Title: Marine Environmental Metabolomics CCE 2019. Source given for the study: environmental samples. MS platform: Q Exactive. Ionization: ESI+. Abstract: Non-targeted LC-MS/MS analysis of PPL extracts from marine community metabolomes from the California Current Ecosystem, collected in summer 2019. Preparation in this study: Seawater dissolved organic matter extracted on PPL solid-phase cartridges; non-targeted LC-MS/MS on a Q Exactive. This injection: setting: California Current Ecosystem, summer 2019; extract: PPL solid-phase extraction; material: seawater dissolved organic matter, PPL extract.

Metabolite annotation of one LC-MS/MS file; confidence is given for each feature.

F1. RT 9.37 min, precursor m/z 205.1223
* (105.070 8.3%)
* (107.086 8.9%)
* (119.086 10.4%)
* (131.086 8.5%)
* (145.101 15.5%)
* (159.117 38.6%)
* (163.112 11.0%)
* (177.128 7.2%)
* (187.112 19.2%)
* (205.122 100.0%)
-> Composition C13H17O2+; not identified further. Confidence 1.00.
Peak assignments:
105.070 = C8H9+
107.086 = C8H11+ loss of C5H6O2
119.086 = C9H11+ loss of C4H6O2
131.086 = C10H11+ loss of C3H6O2
163.112 = C11H15O+ loss of C2H2O
177.128 = C12H17O+ loss of CO
187.112 = C13H15O+ loss of H2O
205.122 = precursor

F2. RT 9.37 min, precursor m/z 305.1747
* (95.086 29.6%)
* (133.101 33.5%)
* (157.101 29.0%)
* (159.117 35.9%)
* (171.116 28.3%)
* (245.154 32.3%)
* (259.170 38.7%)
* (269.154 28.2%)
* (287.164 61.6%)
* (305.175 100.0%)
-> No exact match. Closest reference: parthenolide, C=C1C(=O)OC2C1CCC(C)=CCCC1(C)OC21 ([M+H]+ 249.1485), shifted by +56.0262 (+C3H4O). Likely C18H24O4, observed as [M+H]+. The formula is firmer than the structure.
Peak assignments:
95.086 = C7H11+
171.116 = C13H15+
245.154 = C16H21O2+ loss of C2H4O2
259.170 = C17H23O2+ loss of CH2O2
269.154 = C18H21O2+ loss of 2 H2O
287.164 = C18H23O3+ loss of H2O
305.175 = precursor

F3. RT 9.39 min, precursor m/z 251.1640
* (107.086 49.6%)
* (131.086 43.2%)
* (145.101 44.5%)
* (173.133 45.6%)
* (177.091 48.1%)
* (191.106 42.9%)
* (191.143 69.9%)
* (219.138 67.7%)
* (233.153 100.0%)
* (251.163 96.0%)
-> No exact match. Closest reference: artemisinin, CC1CCC2C(C)C(=O)OC3OC4(C)CCC1C32OO4 ([M+H-H2O]+ 265.1434), shifted by -13.9793 (+H2 -O). That gives C15H23O3+. The formula is firmer than the structure.
Peak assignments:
107.086 = C8H11+
131.086 = C10H11+
173.133 = C13H17+ loss of C2H6O3
177.091 = C11H13O2+ loss of C4H10O
191.106 = C12H15O2+ loss of C3H8O
191.143 = C13H19O+ loss of C2H4O2
219.138 = C14H19O2+ loss of CH4O
233.153 = C15H21O2+ loss of H2O
251.163 = precursor

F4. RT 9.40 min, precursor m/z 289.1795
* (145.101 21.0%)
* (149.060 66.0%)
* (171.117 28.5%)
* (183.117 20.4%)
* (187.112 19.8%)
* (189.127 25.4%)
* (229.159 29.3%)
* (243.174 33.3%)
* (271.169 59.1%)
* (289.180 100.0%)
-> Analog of 3,8,12,16-tetramethyl-7,18-dioxatricyclo[13.3.0.06,8]octadeca-2,11,15-trien-17-one (CC1=CCCC2(C)OC2CCC(C)=CC2OC(=O)C(C)=C2CC1); mass difference -28.0313, -C2H4. Likely C18H24O3, observed as [M+H]+. Treat the relationship as a lead only.
Peak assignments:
149.060 = C9H9O2+
171.117 = C13H15+
183.117 = C14H15+
189.127 = C13H17O+
229.159 = C16H21O+ loss of C2H4O2
243.174 = C17H23O+ loss of CH2O2
271.169 = C18H23O2+ loss of H2O
289.180 = precursor

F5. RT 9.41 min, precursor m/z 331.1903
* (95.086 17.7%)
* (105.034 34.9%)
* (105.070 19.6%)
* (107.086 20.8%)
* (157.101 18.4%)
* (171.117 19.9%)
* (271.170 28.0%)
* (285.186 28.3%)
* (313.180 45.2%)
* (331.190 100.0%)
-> Composition C20H27O4+; not identified further. Confidence 1.00.
Peak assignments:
95.086 = C7H11+
105.034 = C7H5O+
105.070 = C8H9+
107.086 = C8H11+
171.117 = C13H15+
271.170 = C18H23O2+ loss of C2H4O2
285.186 = C19H25O2+ loss of CH2O2
313.180 = C20H25O3+ loss of H2O
331.190 = precursor

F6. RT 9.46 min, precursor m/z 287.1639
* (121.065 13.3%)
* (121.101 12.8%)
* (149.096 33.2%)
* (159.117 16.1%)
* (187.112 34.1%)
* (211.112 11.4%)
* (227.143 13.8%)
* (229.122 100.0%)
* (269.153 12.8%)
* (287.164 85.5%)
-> Composition C18H23O3+; not identified further. Confidence 1.00.
Peak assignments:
121.065 = C8H9O+
149.096 = C10H13O+
187.112 = C13H15O+
211.112 = C15H15O+ loss of C3H8O2
227.143 = C16H19O+ loss of C2H4O2
229.122 = C15H17O2+ loss of C3H6O
269.153 = C18H21O2+ loss of H2O
287.164 = precursor

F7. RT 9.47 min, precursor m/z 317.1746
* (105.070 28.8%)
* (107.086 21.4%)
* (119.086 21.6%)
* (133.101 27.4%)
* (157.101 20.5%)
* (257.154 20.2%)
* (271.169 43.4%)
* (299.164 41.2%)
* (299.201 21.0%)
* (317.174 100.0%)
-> Composition C19H25O4+; not identified further. Confidence 0.99.
Peak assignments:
105.070 = C8H9+
107.086 = C8H11+
119.086 = C9H11+
257.154 = C17H21O2+ loss of C2H4O2
271.169 = C18H23O2+ loss of CH2O2
299.164 = C19H23O3+ loss of H2O
317.174 = precursor

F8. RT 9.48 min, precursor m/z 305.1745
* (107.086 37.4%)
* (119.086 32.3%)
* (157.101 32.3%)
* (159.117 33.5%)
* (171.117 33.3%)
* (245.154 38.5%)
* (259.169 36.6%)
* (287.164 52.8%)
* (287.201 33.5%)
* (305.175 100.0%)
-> Composition C18H25O4+; not identified further. Confidence 1.00.
Peak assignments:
107.086 = C8H11+
119.086 = C9H11+
171.117 = C13H15+
245.154 = C16H21O2+ loss of C2H4O2
259.169 = C17H23O2+ loss of CH2O2
287.164 = C18H23O3+ loss of H2O
305.175 = precursor

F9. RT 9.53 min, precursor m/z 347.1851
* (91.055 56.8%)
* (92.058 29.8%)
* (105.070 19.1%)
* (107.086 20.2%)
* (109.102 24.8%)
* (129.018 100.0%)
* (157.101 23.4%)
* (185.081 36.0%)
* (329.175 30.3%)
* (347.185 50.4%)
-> Composition C20H27O5+; not identified further. Confidence 1.00.
Peak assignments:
91.055 = C7H7+
105.070 = C8H9+
107.086 = C8H11+
109.102 = C8H13+
129.018 = C5H5O4+
185.081 = C9H13O4+
329.175 = C20H25O4+ loss of H2O
347.185 = precursor

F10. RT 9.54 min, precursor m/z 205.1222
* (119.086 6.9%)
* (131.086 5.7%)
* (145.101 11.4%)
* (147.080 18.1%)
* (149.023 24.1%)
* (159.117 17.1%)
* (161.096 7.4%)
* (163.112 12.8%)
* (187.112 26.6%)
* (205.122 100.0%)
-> Composition C13H17O2+; not identified further. Confidence 0.99.
Peak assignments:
119.086 = C9H11+ loss of C4H6O2
131.086 = C10H11+ loss of C3H6O2
147.080 = C10H11O+ loss of C3H6O
163.112 = C11H15O+ loss of C2H2O
187.112 = C13H15O+ loss of H2O
205.122 = precursor

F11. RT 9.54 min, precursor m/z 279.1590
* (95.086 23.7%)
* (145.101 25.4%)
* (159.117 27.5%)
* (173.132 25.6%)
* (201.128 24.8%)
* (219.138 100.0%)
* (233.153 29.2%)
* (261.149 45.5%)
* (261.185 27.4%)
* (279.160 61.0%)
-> Composition C16H23O4+; not identified further. Confidence 1.00.
Peak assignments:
95.086 = C7H11+
173.132 = C13H17+
201.128 = C14H17O+ loss of C2H6O3
219.138 = C14H19O2+ loss of C2H4O2
233.153 = C15H21O2+ loss of CH2O2
261.149 = C16H21O3+ loss of H2O
279.160 = precursor

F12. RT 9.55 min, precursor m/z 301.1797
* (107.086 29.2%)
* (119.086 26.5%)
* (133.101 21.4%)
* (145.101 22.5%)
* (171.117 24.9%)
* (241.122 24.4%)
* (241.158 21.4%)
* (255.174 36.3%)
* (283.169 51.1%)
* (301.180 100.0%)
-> Composition C19H25O3+; not identified further. Confidence 1.00.
Peak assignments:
107.086 = C8H11+
119.086 = C9H11+
171.117 = C13H15+
241.122 = C16H17O2+ loss of C3H8O
283.169 = C19H23O2+ loss of H2O
301.180 = precursor
Possible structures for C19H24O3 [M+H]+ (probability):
adrenosterone, CC12CC(=O)C3C(CCC4=CC(=O)CCC43C)C1CCC2=O, p=10%
not listed, p=90%

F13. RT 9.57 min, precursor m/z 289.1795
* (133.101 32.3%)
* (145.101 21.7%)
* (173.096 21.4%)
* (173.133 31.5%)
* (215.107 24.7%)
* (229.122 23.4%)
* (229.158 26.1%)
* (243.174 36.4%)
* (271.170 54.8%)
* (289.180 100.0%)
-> Composition C18H25O3+; not identified further. Confidence 1.00.
Peak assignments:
173.133 = C13H17+
215.107 = C14H15O2+ loss of C4H10O
229.122 = C15H17O2+ loss of C3H8O
243.174 = C17H23O+ loss of CH2O2
271.170 = C18H23O2+ loss of H2O
289.180 = precursor

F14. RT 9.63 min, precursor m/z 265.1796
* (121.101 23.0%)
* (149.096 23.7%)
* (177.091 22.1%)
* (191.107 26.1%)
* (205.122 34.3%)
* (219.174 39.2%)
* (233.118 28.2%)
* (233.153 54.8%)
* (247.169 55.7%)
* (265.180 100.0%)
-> Composition C16H25O3+; not identified further. Confidence 1.00.
Peak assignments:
149.096 = C10H13O+
177.091 = C11H13O2+ loss of C5H12O
191.107 = C12H15O2+ loss of C4H10O
205.122 = C13H17O2+ loss of C3H8O
219.174 = C15H23O+ loss of CH2O2
233.153 = C15H21O2+ loss of CH4O
247.169 = C16H23O2+ loss of H2O
265.180 = precursor

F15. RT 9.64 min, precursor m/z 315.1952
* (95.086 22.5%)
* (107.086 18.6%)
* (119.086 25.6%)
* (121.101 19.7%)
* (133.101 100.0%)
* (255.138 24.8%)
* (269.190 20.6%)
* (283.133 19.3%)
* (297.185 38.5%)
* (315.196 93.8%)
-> Composition C20H27O3+; not identified further. Confidence 1.00.
Peak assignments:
95.086 = C7H11+
107.086 = C8H11+
119.086 = C9H11+
255.138 = C17H19O2+ loss of C3H8O
269.190 = C19H25O+ loss of CH2O2
297.185 = C20H25O2+ loss of H2O
315.196 = precursor

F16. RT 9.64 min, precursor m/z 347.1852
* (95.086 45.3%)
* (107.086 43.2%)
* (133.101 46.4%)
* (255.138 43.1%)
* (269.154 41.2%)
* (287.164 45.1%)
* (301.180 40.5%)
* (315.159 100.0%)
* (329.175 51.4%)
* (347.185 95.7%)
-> Composition C20H27O5+; not identified further. Confidence 0.99.
Peak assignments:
95.086 = C7H11+
107.086 = C8H11+
255.138 = C17H19O2+ loss of C3H8O3
269.154 = C18H21O2+ loss of C2H6O3
287.164 = C18H23O3+ loss of C2H4O2
301.180 = C19H25O3+ loss of CH2O2
315.159 = C19H23O4+ loss of CH4O
329.175 = C20H25O4+ loss of H2O
347.185 = precursor

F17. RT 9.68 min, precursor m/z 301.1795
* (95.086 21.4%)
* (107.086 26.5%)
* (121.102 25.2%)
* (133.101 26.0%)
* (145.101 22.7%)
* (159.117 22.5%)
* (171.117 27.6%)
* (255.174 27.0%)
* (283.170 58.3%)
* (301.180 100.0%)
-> Composition C19H25O3+; not identified further. Confidence 0.99.
Peak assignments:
95.086 = C7H11+
107.086 = C8H11+
171.117 = C13H15+
283.170 = C19H23O2+ loss of H2O
301.180 = precursor

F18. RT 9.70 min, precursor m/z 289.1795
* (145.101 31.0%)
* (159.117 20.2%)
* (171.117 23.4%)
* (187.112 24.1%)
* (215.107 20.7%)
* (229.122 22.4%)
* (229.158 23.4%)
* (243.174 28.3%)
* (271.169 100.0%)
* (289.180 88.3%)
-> Composition C18H25O3+; not identified further. Confidence 1.00.
Peak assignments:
171.117 = C13H15+
187.112 = C13H15O+
215.107 = C14H15O2+ loss of C4H10O
229.122 = C15H17O2+ loss of C3H8O
229.158 = C16H21O+ loss of C2H4O2
243.174 = C17H23O+ loss of CH2O2
271.169 = C18H23O2+ loss of H2O
289.180 = precursor

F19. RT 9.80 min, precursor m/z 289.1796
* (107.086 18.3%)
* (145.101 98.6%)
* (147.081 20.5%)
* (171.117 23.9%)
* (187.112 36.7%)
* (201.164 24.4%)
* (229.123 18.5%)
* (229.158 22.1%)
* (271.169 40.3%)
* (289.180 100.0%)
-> Composition C18H25O3+; not identified further. Confidence 1.00.
Peak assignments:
107.086 = C8H11+
147.081 = C10H11O+
171.117 = C13H15+
187.112 = C13H15O+
201.164 = C15H21+ loss of C3H4O3
229.123 = C15H17O2+ loss of C3H8O
229.158 = C16H21O+ loss of C2H4O2
271.169 = C18H23O2+ loss of H2O
289.180 = precursor

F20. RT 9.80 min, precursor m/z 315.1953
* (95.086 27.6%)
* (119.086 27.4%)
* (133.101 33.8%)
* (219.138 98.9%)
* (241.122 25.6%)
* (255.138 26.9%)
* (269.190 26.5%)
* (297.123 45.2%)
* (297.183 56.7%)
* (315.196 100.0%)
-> Composition C20H27O3+; not identified further. Confidence 1.00.
Peak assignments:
95.086 = C7H11+
119.086 = C9H11+
219.138 = C14H19O2+ loss of C6H8O
255.138 = C17H19O2+ loss of C3H8O
269.190 = C19H25O+ loss of CH2O2
315.196 = precursor

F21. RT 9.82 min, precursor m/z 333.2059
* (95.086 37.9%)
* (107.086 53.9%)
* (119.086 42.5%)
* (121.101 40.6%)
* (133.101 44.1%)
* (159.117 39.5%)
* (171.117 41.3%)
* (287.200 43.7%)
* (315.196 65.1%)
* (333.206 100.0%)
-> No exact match. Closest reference: 7-hydroxy-10-(hydroxymethyl)-4,8,11,15-tetramethylbicyclo[11.2.0]pentadeca-4,8,14-trien-6-one, CC1=CC(=O)C(O)C(C)=CC(CO)C(C)CC2C=C(C)C2CC1 ([M+H-H2O]+ 301.2162), shifted by +31.9898 (+O2). That gives C20H29O4+. The formula is firmer than the structure.
Peak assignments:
95.086 = C7H11+
107.086 = C8H11+
119.086 = C9H11+
171.117 = C13H15+
287.200 = C19H27O2+ loss of CH2O2
315.196 = C20H27O3+ loss of H2O
333.206 = precursor

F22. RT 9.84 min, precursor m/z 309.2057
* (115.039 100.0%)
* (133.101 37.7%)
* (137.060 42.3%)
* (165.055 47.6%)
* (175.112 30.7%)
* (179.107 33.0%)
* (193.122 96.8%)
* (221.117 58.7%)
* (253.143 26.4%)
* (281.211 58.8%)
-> Composition C18H29O4+; not identified further. Confidence 1.00.
Peak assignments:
115.039 = C5H7O3+
137.060 = C8H9O2+
165.055 = C9H9O3+
175.112 = C12H15O+
179.107 = C11H15O2+
193.122 = C12H17O2+
221.117 = C13H17O3+ loss of C5H12O
281.211 = C17H29O3+ loss of CO

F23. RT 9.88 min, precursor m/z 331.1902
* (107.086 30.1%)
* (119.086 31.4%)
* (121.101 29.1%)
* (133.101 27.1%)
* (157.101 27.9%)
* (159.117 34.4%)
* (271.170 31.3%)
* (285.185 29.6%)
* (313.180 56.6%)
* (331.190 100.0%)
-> Composition C20H27O4+; not identified further. Confidence 1.00.
Peak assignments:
107.086 = C8H11+
119.086 = C9H11+
271.170 = C18H23O2+ loss of C2H4O2
285.185 = C19H25O2+ loss of CH2O2
313.180 = C20H25O3+ loss of H2O
331.190 = precursor

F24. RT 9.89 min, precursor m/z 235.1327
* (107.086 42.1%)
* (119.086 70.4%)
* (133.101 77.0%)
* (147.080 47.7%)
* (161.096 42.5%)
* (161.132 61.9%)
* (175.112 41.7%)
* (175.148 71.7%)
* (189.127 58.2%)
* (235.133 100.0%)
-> Ion C14H19O3+, likely [M+H]+ of C14H18O3; structure open. Confidence 0.80.
Peak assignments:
107.086 = C8H11+
119.086 = C9H11+
147.080 = C10H11O+ loss of C4H8O2
161.132 = C12H17+ loss of C2H2O3
175.112 = C12H15O+ loss of C2H4O2
189.127 = C13H17O+ loss of CH2O2
235.133 = precursor

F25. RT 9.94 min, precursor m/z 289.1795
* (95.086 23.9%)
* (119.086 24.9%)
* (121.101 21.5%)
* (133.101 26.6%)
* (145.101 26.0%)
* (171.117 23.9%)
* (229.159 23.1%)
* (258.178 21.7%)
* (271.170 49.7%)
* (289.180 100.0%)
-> Composition C18H25O3+; not identified further. Confidence 0.97.
Peak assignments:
95.086 = C7H11+
119.086 = C9H11+
171.117 = C13H15+
229.159 = C16H21O+ loss of C2H4O2
271.170 = C18H23O2+ loss of H2O
289.180 = precursor

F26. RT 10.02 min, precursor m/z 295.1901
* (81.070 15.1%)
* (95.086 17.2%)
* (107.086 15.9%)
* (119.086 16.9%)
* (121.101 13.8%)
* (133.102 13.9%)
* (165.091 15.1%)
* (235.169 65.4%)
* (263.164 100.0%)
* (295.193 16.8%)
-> Composition C17H27O4+; not identified further. Confidence 1.00.
Peak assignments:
81.070 = C6H9+
95.086 = C7H11+
107.086 = C8H11+
119.086 = C9H11+
165.091 = C10H13O2+
235.169 = C15H23O2+ loss of C2H4O2
263.164 = C16H23O3+ loss of CH4O
295.193 = precursor

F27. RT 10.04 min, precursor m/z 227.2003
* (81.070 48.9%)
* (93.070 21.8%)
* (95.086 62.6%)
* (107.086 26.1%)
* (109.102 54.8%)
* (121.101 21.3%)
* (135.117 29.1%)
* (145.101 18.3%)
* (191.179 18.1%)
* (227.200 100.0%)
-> Composition C14H27O2+; not identified further. Confidence 1.00.
Peak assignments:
81.070 = C6H9+
93.070 = C7H9+
95.086 = C7H11+
107.086 = C8H11+
109.102 = C8H13+
191.179 = C14H23+ loss of 2 H2O
227.200 = precursor

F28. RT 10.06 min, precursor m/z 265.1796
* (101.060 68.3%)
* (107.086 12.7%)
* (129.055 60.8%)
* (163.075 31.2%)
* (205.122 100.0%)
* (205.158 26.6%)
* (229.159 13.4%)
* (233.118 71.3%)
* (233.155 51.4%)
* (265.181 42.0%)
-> Composition C16H25O3+; not identified further. Confidence 0.97.
Peak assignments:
101.060 = C5H9O2+
107.086 = C8H11+
129.055 = C6H9O3+
163.075 = C10H11O2+
205.122 = C13H17O2+ loss of C3H8O
205.158 = C14H21O+ loss of C2H4O2
229.159 = C16H21O+ loss of 2 H2O
233.155 = C15H21O2+ loss of CH4O
265.181 = precursor

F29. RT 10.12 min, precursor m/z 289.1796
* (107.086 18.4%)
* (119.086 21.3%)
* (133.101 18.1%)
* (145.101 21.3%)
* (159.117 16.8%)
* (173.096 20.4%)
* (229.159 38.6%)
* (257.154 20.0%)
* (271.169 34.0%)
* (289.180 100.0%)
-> Composition C18H25O3+; not identified further. Confidence 1.00.
Peak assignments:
107.086 = C8H11+
119.086 = C9H11+
229.159 = C16H21O+ loss of C2H4O2
257.154 = C17H21O2+ loss of CH4O
271.169 = C18H23O2+ loss of H2O
289.180 = precursor

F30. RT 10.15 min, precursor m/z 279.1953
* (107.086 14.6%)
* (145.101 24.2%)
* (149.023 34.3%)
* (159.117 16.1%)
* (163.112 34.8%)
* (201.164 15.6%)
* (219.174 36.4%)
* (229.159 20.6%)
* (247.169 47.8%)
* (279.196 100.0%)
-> Composition C17H27O3+; not identified further. Confidence 1.00.
Peak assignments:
107.086 = C8H11+
163.112 = C11H15O+
201.164 = C15H21+ loss of C2H6O3
219.174 = C15H23O+ loss of C2H4O2
229.159 = C16H21O+ loss of CH6O2
247.169 = C16H23O2+ loss of CH4O
279.196 = precursor

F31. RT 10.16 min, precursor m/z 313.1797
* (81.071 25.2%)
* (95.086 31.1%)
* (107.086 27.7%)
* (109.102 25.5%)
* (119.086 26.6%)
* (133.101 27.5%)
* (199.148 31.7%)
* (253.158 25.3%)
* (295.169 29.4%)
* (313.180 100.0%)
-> Composition C20H25O3+; not identified further. Confidence 1.00.
Peak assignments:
81.071 = C6H9+
95.086 = C7H11+
107.086 = C8H11+
109.102 = C8H13+
119.086 = C9H11+
199.148 = C15H19+
295.169 = C20H23O2+ loss of H2O
313.180 = precursor

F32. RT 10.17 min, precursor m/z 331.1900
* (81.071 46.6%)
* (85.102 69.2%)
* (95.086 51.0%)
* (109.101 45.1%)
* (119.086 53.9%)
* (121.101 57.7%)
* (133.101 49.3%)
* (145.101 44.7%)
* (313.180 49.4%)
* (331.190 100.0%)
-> Composition C20H27O4+; not identified further. Confidence 0.99.
Peak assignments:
81.071 = C6H9+
85.102 = C6H13+
95.086 = C7H11+
109.101 = C8H13+
119.086 = C9H11+
313.180 = C20H25O3+ loss of H2O
331.190 = precursor

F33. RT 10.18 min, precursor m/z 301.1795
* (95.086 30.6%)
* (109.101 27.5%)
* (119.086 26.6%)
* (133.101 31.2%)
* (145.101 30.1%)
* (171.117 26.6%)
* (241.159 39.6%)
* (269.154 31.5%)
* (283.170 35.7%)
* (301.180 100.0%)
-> Composition C19H25O3+; not identified further. Confidence 1.00.
Peak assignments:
95.086 = C7H11+
109.101 = C8H13+
119.086 = C9H11+
171.117 = C13H15+
241.159 = C17H21O+ loss of C2H4O2
269.154 = C18H21O2+ loss of CH4O
283.170 = C19H23O2+ loss of H2O
301.180 = precursor

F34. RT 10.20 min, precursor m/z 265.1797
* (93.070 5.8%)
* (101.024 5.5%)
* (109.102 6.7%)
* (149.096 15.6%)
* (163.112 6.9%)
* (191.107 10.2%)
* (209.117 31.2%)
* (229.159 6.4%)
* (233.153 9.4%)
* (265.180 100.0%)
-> Composition C16H25O3+; not identified further. Confidence 1.00.
Peak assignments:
93.070 = C7H9+
101.024 = C4H5O3+
109.102 = C8H13+
149.096 = C10H13O+
163.112 = C11H15O+
191.107 = C12H15O2+ loss of C4H10O
209.117 = C12H17O3+ loss of C4H8
229.159 = C16H21O+ loss of 2 H2O
233.153 = C15H21O2+ loss of CH4O
265.180 = precursor

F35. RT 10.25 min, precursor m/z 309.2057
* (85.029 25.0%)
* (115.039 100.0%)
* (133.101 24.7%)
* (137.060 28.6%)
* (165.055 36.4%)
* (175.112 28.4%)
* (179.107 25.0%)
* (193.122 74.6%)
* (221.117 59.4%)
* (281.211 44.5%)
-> Composition C18H29O4+; not identified further. Confidence 1.00.
Peak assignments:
85.029 = C4H5O2+
115.039 = C5H7O3+
137.060 = C8H9O2+
165.055 = C9H9O3+
175.112 = C12H15O+
179.107 = C11H15O2+
193.122 = C12H17O2+
221.117 = C13H17O3+ loss of C5H12O
281.211 = C17H29O3+ loss of CO

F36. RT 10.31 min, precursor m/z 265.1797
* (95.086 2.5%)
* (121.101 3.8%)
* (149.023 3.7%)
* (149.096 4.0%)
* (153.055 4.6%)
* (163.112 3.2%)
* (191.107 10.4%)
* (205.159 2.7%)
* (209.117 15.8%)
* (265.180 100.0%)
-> Composition C16H25O3+; not identified further. Confidence 1.00.
Peak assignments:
95.086 = C7H11+
149.096 = C10H13O+
153.055 = C8H9O3+
163.112 = C11H15O+
191.107 = C12H15O2+ loss of C4H10O
205.159 = C14H21O+ loss of C2H4O2
209.117 = C12H17O3+ loss of C4H8
265.180 = precursor

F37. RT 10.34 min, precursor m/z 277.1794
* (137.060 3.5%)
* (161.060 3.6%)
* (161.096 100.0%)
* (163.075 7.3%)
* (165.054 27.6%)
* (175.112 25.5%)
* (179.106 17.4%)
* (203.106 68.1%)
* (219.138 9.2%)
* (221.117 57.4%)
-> Composition C17H25O3+; not identified further. Confidence 1.00.
Peak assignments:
163.075 = C10H11O2+
165.054 = C9H9O3+
175.112 = C12H15O+
179.106 = C11H15O2+ loss of C6H10O
203.106 = C13H15O2+ loss of C4H10O
219.138 = C14H19O2+ loss of C3H6O
221.117 = C13H17O3+ loss of C4H8
Possible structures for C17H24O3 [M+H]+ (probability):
CC(C)(C)C1=CC(=CC(=O)CO)C=C(C(C)(C)C)C1=O, p=10%
not listed, p=90%

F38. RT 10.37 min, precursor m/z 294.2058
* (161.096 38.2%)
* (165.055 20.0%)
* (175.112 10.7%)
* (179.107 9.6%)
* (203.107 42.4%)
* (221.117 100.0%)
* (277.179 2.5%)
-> Composition C17H28NO3+; not identified further. Likely class: Benzene and substituted derivatives. Confidence 1.00.
Peak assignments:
165.055 = C9H9O3+
175.112 = C12H15O+
179.107 = C11H15O2+
221.117 = C13H17O3+ loss of C4H11N
